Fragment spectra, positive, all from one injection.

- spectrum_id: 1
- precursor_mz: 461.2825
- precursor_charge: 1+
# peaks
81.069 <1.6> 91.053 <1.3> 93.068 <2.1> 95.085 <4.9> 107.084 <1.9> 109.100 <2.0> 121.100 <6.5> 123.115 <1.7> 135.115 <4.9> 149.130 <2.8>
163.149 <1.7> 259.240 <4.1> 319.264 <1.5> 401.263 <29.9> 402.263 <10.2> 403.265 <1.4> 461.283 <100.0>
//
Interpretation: C25H42NaO6+; most likely C25H42O6 as [M+Na]+. No structure assigned. Retention 9.2 min.
Assigned peaks: 461.283 precursor; 401.263 C23H38NaO4+ (loss of C2H4O2); 163.149 C12H19+; 95.085 C7H11+

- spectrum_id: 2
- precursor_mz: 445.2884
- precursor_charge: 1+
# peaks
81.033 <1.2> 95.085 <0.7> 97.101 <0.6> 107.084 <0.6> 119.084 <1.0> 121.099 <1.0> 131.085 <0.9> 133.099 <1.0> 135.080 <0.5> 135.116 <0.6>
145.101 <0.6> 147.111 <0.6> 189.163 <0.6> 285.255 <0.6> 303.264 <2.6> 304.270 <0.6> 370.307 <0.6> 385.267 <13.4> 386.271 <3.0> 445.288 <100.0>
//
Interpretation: C25H42NaO5+; most likely C25H42O5 as [M+Na]+. No structure assigned. Retention 9.2 min.
Assigned peaks: 445.288 precursor; 385.267 C23H38NaO3+ (loss of C2H4O2); 303.264 C19H36NaO+; 145.101 C11H13+; 135.080 C9H11O+; 131.085 C10H11+; 97.101 C7H13+; 95.085 C7H11+; 81.033 C5H5O+

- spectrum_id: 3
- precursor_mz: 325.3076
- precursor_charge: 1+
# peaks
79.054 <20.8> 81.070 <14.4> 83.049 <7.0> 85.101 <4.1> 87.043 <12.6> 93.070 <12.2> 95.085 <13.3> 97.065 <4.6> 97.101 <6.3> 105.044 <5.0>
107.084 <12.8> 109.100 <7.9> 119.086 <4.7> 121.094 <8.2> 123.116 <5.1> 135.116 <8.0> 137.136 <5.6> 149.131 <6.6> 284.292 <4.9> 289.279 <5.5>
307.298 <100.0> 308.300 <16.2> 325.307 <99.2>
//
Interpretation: C21H41O2+ fits the precursor and fragments; [M+H]+ of C21H40O2. Structure not assigned. Retention 9.1 min.
Assigned peaks: 325.307 precursor; 307.298 C21H39O+ (loss of H2O); 149.131 C11H17+; 135.116 C10H15+; 123.116 C9H15+; 119.086 C9H11+; 109.100 C8H13+; 107.084 C8H11+; 97.101 C7H13+; 97.065 C6H9O+; 95.085 C7H11+; 93.070 C7H9+; 87.043 C4H7O2+; 85.101 C6H13+; 83.049 C5H7O+; 81.070 C6H9+; 79.054 C6H7+

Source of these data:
Source given for the study: food metagenome
Mass spectrometer: maXis
Study design: A large collection of diverse food and beverage samples analysed by untargeted LC-MS/MS under the Global FoodOmics protocol. The data are used to build a food chemical inventory and molecular family trees (Qemistree). There is no experimental intervention.
Preparation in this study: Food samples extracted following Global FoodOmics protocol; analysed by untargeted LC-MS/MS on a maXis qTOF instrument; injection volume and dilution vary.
Method: dilution 1x
Material: avocado
Study: GFOP - subsets - Qemistree
Keywords: food, global foodomics
MassIVE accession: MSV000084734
